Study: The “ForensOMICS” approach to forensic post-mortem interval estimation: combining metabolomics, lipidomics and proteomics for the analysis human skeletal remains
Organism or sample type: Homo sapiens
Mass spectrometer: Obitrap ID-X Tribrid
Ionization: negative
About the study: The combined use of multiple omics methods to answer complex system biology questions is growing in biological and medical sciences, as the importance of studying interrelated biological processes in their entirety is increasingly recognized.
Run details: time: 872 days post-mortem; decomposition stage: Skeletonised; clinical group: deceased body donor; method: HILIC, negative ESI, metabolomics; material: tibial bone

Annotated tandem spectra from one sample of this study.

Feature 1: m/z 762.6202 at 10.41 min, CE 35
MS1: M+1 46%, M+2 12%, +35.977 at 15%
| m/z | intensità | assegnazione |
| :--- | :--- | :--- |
| 112.985 | 1.000 | C2H2NaO4- |
What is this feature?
The ion is C44H85NNaO7-. Another ion of the same compound would help confirm this. Confidence 0.98.

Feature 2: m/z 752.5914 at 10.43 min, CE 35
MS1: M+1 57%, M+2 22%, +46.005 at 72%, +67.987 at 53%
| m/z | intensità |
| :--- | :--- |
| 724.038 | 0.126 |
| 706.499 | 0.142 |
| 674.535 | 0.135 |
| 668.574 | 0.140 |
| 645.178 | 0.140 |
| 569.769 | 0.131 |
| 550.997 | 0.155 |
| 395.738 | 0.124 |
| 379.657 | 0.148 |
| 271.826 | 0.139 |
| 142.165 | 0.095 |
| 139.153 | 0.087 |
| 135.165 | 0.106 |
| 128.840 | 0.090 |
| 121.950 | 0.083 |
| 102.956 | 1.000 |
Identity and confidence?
Not annotated.

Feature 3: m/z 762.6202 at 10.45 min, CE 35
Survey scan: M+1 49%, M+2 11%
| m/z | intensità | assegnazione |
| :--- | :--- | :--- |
| 718.571 | 0.698 |  |
| 702.540 | 0.085 |  |
| 700.560 | 0.045 |  |
| 628.521 | 1.000 | C38H71NNaO4- loss of C6H14O3 |
| 627.518 | 0.188 |  |
| 112.985 | 0.089 | C2H2NaO4- |
What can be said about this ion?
The ion is C44H85NNaO7-. Another ion of the same compound would help confirm this. Confidence 0.96.
